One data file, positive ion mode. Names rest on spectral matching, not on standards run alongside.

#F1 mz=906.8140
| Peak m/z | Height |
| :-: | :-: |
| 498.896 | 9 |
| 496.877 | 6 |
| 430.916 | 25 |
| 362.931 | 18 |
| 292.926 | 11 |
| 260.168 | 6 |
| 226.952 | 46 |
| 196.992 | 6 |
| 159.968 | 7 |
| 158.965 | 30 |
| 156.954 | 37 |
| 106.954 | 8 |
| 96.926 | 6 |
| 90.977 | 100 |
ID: No confident match or formula. Elutes at 1376 s.

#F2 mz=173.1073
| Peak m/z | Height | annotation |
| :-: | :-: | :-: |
| 173.108 | 100 | precursor |
| 144.068 | 10 | C9H8N2+• |
| 142.066 | 3 | C10H8N+ (CH5N lost) |
| 142.053 | 4 |  |
| 128.050 | 3 | C9H6N+ (C2H7N lost) |
| 117.058 | 8 | C8H7N+• |
| 105.057 | 2 | C7H7N+• |
| 105.046 | 3 |  |
| 102.033 | 3 | C7H4N+ (C4H9N lost) |
| 91.055 | 4 | C7H7+ (C4H6N2 lost) |
| 90.048 | 2 |  |
| 77.038 | 8 | C6H5+ (C5H8N2 lost) |
| 68.048 | 3 |  |
| 67.053 | 2 |  |
ID: Composition C11H13N2+; not identified further. Elutes at 1376 s.

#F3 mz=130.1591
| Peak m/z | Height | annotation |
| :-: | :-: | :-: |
| 130.158 | 72 | precursor |
| 88.112 | 100 | C5H14N+ (C3H6 lost) |
| 86.095 | 15 |  |
| 69.070 | 17 | C5H9+ (C3H11N lost) |
| 60.044 | 9 |  |
| 59.059 | 27 |  |
| 57.068 | 12 |  |
| 46.063 | 29 |  |
ID: Composition C8H20N+; not identified further. Elutes at 1378 s.

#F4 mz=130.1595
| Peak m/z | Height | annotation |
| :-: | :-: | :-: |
| 130.159 | 82 | precursor |
| 90.010 | 14 |  |
| 89.123 | 15 |  |
| 89.109 | 13 |  |
| 88.112 | 100 | C5H14N+ (C3H6 lost) |
| 83.058 | 14 |  |
| 62.927 | 15 |  |
| 60.044 | 16 |  |
| 59.063 | 16 |  |
| 46.065 | 23 | C2H8N+ (C6H12 lost) |
ID: Composition C8H20N+; not identified further. Elutes at 1378 s.

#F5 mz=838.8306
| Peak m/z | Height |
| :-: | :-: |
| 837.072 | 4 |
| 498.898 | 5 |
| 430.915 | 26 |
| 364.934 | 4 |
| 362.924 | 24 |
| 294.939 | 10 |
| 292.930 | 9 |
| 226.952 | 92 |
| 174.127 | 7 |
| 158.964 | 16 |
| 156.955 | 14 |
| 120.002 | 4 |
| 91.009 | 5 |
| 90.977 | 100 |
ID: No annotation. Elutes at 1381 s.

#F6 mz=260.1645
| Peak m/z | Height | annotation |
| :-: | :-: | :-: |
| 260.165 | 100 | precursor |
| 188.070 | 6 | C11H10NO2+ (C5H12 lost) |
| 187.065 | 3 |  |
| 175.063 | 28 | C10H9NO2+• |
| 174.056 | 5 |  |
| 170.060 | 4 |  |
| 162.055 | 4 | C9H8NO2+ (C7H14 lost) |
| 147.067 | 19 | C9H9NO+• |
| 146.060 | 44 | C9H8NO+ |
| 130.065 | 7 | C9H8N+ |
| 122.923 | 3 |  |
| 118.068 | 3 |  |
| 91.053 | 4 | C7H7+ |
| 78.046 | 4 |  |
ID: Level 3: C16H21NO2 | [M+H]+ | 2-heptyl-3-hydroxy-4(1H)-Quinolone or isomer | CCCCCCCc1[nH]c2ccccc2c(=O)c1O. Elutes at 1383 s.

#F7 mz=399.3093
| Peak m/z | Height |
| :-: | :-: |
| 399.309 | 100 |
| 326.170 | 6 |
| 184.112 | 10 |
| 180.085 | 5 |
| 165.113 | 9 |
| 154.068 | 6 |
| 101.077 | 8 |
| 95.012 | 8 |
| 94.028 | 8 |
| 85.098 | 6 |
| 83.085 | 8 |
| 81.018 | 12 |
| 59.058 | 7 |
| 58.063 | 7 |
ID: Unassigned. Elutes at 1386 s.

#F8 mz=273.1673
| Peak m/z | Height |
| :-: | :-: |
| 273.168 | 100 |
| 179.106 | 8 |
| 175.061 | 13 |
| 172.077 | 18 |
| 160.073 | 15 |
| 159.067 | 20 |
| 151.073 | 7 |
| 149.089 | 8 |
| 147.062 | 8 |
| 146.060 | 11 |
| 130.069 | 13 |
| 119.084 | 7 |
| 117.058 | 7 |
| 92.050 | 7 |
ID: Unknown. Elutes at 1388 s.

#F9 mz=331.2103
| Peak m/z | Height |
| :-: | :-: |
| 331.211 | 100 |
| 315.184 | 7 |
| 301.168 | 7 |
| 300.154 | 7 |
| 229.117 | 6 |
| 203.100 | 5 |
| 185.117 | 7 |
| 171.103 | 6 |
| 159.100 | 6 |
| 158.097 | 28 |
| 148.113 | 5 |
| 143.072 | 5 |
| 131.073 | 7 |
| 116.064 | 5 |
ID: Not annotated. Elutes at 1391 s.

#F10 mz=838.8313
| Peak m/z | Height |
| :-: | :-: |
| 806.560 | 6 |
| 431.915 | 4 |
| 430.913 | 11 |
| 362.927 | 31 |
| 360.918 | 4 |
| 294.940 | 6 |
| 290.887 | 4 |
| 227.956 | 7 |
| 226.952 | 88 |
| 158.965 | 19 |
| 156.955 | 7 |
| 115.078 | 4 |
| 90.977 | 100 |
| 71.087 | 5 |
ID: No confident match or formula. Elutes at 1396 s.

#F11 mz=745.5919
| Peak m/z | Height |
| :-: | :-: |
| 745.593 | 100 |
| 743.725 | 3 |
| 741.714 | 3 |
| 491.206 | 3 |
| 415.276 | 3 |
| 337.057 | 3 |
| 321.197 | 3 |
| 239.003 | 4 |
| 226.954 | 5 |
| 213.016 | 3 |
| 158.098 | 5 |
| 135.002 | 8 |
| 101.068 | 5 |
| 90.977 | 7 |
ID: Not annotated. Elutes at 1397 s.

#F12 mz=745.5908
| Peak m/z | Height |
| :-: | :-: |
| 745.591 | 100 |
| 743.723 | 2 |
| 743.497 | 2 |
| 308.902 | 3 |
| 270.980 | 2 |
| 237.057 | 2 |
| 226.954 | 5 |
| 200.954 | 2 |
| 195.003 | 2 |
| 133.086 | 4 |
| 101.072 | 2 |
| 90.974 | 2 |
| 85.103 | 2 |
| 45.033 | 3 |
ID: Not annotated. Elutes at 1397 s.

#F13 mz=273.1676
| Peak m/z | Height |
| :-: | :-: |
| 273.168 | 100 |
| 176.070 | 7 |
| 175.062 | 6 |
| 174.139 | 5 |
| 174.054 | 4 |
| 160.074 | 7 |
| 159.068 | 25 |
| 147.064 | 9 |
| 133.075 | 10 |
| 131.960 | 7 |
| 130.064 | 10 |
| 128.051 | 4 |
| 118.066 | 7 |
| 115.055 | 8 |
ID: Unknown. Elutes at 1401 s.

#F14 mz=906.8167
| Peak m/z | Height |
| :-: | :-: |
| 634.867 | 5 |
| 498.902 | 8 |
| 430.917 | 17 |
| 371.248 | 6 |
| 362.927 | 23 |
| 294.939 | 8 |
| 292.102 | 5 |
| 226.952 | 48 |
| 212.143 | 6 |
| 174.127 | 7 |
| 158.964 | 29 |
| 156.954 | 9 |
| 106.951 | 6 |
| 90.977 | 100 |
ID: No annotation. Elutes at 1401 s.

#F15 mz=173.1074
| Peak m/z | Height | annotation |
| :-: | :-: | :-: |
| 173.107 | 100 | precursor |
| 171.090 | 3 |  |
| 144.081 | 4 | C10H10N+ (CH3N lost) |
| 144.069 | 11 | C9H8N2+• |
| 142.054 | 3 |  |
| 132.081 | 5 | C9H10N+ (C2H3N lost) |
| 130.066 | 3 | C9H8N+ (C2H5N lost) |
| 118.064 | 7 |  |
| 117.057 | 6 | C8H7N+• |
| 106.065 | 3 | C7H8N+ (C4H5N lost) |
| 105.046 | 7 |  |
| 104.052 | 4 |  |
| 91.055 | 5 | C7H7+ (C4H6N2 lost) |
| 77.038 | 8 | C6H5+ (C5H8N2 lost) |
ID: Composition C11H13N2+; not identified further. Elutes at 1401 s.

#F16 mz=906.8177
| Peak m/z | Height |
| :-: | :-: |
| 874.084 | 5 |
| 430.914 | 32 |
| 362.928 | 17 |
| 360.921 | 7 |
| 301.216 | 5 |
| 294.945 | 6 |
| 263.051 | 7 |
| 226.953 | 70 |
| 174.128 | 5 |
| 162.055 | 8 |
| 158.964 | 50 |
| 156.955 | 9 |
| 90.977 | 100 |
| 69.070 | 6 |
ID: Unknown. Elutes at 1402 s.

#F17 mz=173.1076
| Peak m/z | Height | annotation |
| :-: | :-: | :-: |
| 173.107 | 100 | precursor |
| 144.085 | 3 |  |
| 144.069 | 10 | C9H8N2+• |
| 132.081 | 4 | C9H10N+ (C2H3N lost) |
| 130.064 | 4 | C9H8N+ (C2H5N lost) |
| 118.064 | 4 |  |
| 117.069 | 3 |  |
| 106.069 | 3 |  |
| 103.054 | 6 | C8H7+ (C3H6N2 lost) |
| 91.054 | 3 | C7H7+ (C4H6N2 lost) |
| 78.046 | 3 | C6H6+• |
| 77.038 | 4 | C6H5+ (C5H8N2 lost) |
| 67.054 | 6 | C5H7+ |
| 57.033 | 3 |  |
ID: Composition C11H13N2+; not identified further. Elutes at 1402 s.

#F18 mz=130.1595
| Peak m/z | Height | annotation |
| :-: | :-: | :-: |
| 130.158 | 23 | precursor |
| 89.116 | 5 |  |
| 88.112 | 100 | C5H14N+ (C3H6 lost) |
| 87.100 | 6 |  |
| 83.060 | 7 |  |
| 62.929 | 7 |  |
| 60.063 | 7 |  |
| 60.043 | 11 |  |
| 46.065 | 12 | C2H8N+ (C6H12 lost) |
| 46.028 | 9 |  |
ID: Composition C8H20N+; not identified further. Class: Organonitrogen compounds. Elutes at 1404 s.

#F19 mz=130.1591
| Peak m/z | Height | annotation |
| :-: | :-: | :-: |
| 130.159 | 100 | precursor |
| 101.071 | 10 |  |
| 90.010 | 12 |  |
| 88.111 | 96 | C5H14N+ (C3H6 lost) |
| 87.057 | 16 |  |
| 86.095 | 7 |  |
| 85.064 | 12 |  |
| 59.061 | 12 |  |
| 46.065 | 12 | C2H8N+ (C6H12 lost) |
ID: Composition C8H20N+; not identified further. Class: Organonitrogen compounds. Elutes at 1405 s.

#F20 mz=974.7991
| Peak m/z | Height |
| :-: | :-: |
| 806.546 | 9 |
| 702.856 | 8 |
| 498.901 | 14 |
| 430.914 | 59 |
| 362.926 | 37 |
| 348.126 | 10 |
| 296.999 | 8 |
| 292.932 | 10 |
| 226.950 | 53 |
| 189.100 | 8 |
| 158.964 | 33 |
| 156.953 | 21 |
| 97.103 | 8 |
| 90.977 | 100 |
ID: Unknown. Elutes at 1407 s.

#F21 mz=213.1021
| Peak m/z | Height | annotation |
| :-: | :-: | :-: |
| 213.103 | 100 | precursor |
| 198.080 | 42 |  |
| 196.127 | 5 |  |
| 170.083 | 67 | C11H10N2+• |
| 169.076 | 55 | C11H9N2+ (C2H4O lost) |
| 156.079 | 6 |  |
| 155.060 | 10 | C10H7N2+ (C3H6O lost) |
| 145.069 | 4 |  |
| 144.080 | 14 |  |
| 144.066 | 6 |  |
| 140.058 | 5 |  |
| 117.056 | 7 |  |
| 115.055 | 13 | C9H7+ (C4H6N2O lost) |
| 93.061 | 5 |  |
ID: [M+H]+ of Harmine (C13H12N2O); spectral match. COc1ccc2c(c1)[nH]c1c(C)nccc12. Elutes at 1408 s.

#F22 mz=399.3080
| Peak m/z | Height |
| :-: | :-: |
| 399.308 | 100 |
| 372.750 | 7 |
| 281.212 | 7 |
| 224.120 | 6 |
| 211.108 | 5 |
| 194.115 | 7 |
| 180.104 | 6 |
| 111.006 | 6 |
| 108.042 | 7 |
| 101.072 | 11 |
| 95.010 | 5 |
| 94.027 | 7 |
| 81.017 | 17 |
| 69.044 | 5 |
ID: Unassigned. Elutes at 1408 s.

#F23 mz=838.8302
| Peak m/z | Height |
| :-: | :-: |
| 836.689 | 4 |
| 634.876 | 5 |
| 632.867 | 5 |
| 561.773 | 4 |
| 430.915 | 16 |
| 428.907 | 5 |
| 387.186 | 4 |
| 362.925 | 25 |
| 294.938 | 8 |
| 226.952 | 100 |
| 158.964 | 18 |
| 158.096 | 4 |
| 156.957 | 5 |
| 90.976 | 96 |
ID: No confident match or formula. Elutes at 1409 s.

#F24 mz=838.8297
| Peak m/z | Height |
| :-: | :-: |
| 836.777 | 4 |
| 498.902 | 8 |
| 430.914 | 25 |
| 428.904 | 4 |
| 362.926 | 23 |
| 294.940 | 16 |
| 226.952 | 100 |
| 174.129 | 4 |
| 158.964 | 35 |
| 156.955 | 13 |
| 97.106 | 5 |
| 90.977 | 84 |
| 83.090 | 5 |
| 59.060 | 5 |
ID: Not annotated. Elutes at 1410 s.

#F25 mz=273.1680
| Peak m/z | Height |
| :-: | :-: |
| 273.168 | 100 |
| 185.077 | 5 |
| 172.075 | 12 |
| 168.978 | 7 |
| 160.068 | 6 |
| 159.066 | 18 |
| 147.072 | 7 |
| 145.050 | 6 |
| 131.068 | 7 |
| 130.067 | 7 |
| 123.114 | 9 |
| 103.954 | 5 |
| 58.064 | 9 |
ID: Unassigned. Elutes at 1414 s.

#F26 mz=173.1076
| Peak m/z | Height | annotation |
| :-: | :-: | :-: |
| 173.108 | 100 | precursor |
| 145.073 | 4 |  |
| 144.068 | 15 | C9H8N2+• |
| 132.080 | 8 | C9H10N+ (C2H3N lost) |
| 130.066 | 4 | C9H8N+ (C2H5N lost) |
| 118.065 | 8 | C8H8N+ (C3H5N lost) |
| 117.057 | 4 | C8H7N+• |
| 106.065 | 7 | C7H8N+ (C4H5N lost) |
| 91.054 | 6 | C7H7+ (C4H6N2 lost) |
| 79.056 | 4 |  |
| 77.037 | 8 |  |
| 65.038 | 4 | C5H5+ |
| 53.038 | 7 | C4H5+ |
| 51.023 | 3 | C4H3+ |
ID: Composition C11H13N2+; not identified further. Elutes at 1416 s.

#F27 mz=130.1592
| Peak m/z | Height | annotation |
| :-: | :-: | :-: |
| 130.160 | 25 | precursor |
| 105.045 | 8 |  |
| 90.010 | 4 |  |
| 89.118 | 7 |  |
| 88.112 | 100 | C5H14N+ (C3H6 lost) |
| 60.064 | 10 |  |
| 59.060 | 8 |  |
| 57.070 | 8 | C4H9+ (C4H11N lost) |
| 46.064 | 38 | C2H8N+ (C6H12 lost) |
ID: Composition C8H20N+; not identified further. Elutes at 1418 s.

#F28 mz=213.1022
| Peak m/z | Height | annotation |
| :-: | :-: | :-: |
| 213.103 | 100 | precursor |
| 198.079 | 32 | C12H10N2O+• |
| 171.084 | 4 |  |
| 170.083 | 30 | C11H10N2+• |
| 169.076 | 44 | C11H9N2+ (C2H4O lost) |
| 155.062 | 6 |  |
| 144.079 | 9 |  |
| 118.069 | 4 |  |
| 117.059 | 5 |  |
| 115.055 | 5 | C9H7+ (C4H6N2O lost) |
| 112.041 | 3 |  |
| 107.086 | 4 |  |
| 71.069 | 4 |  |
| 65.039 | 4 |  |
ID: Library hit: Harmine; C13H12N2O; [M+H]+; COc1ccc2c(c1)[nH]c1c(C)nccc12. Elutes at 1421 s.

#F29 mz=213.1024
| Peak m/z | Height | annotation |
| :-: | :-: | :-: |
| 213.103 | 100 | precursor |
| 199.084 | 6 |  |
| 198.079 | 58 | C12H10N2O+• |
| 171.087 | 7 |  |
| 170.084 | 43 | C11H10N2+• |
| 169.076 | 54 | C11H9N2+ (C2H4O lost) |
| 168.066 | 5 |  |
| 155.060 | 9 | C10H7N2+ (C3H6O lost) |
| 144.081 | 8 | C10H10N+ (C3H3NO lost) |
| 144.069 | 7 |  |
| 142.065 | 8 | C10H8N+ (C3H5NO lost) |
| 131.071 | 7 |  |
| 125.069 | 5 |  |
| 119.073 | 4 |  |
ID: C13H12N2O, [M+H]+: Harmine or an isomer (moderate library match). COc1ccc2c(c1)[nH]c1c(C)nccc12. Elutes at 1421 s.

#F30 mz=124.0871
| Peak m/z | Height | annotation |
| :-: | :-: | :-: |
| 124.087 | 100 | precursor |
| 84.045 | 11 |  |
| 83.060 | 19 | C4H7N2+ (C2H3N lost) |
| 82.935 | 6 |  |
| 78.034 | 19 | C5H4N+ (CH6N2 lost) |
| 66.036 | 5 |  |
| 64.926 | 6 |  |
| 57.034 | 9 |  |
ID: Composition C6H10N3+; not identified further. Elutes at 1425 s.

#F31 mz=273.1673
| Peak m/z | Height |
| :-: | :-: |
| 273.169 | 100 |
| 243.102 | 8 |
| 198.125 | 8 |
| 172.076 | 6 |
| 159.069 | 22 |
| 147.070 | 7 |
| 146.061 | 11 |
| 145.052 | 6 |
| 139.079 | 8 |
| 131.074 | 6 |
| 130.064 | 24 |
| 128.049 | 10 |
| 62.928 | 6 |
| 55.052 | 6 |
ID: Unassigned. Elutes at 1428 s.

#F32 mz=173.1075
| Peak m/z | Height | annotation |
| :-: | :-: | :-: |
| 173.107 | 100 | precursor |
| 171.094 | 4 |  |
| 159.103 | 3 |  |
| 157.077 | 4 | C10H9N2+ (CH4 lost) |
| 144.085 | 5 |  |
| 144.069 | 11 | C9H8N2+• |
| 143.059 | 4 |  |
| 132.080 | 5 | C9H10N+ (C2H3N lost) |
| 131.063 | 4 |  |
| 118.066 | 10 |  |
| 117.058 | 4 | C8H7N+• |
| 91.054 | 4 | C7H7+ (C4H6N2 lost) |
| 65.038 | 3 | C5H5+ |
| 53.038 | 4 | C4H5+ |
ID: Composition C11H13N2+; not identified further. Class: Diazanaphthalenes. Elutes at 1428 s.

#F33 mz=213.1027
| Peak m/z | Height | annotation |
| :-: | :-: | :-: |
| 213.103 | 100 | precursor |
| 199.081 | 6 |  |
| 198.078 | 30 | C12H10N2O+• |
| 170.084 | 51 | C11H10N2+• |
| 169.076 | 54 | C11H9N2+ (C2H4O lost) |
| 168.075 | 7 |  |
| 167.093 | 5 |  |
| 144.081 | 20 | C10H10N+ (C3H3NO lost) |
| 142.063 | 4 |  |
| 128.049 | 5 | C9H6N+ (C4H7NO lost) |
| 117.058 | 7 |  |
| 116.064 | 5 |  |
| 115.057 | 5 |  |
| 93.057 | 4 |  |
ID: Level 2: Harmine | C13H12N2O | [M+H]+ | COc1ccc2c(c1)[nH]c1c(C)nccc12. Elutes at 1434 s.

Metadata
Source: Pseudomonas aeruginosa
Acquired on: timsTOF Pro
This injection: strain: isolate F2030; extract: methanol; medium: LB medium; material: bacterial cell pellet; method: reversed-phase C18 LC-MS, ESI positive, timsTOF Pro; time: grown to OD600 about 2
Study: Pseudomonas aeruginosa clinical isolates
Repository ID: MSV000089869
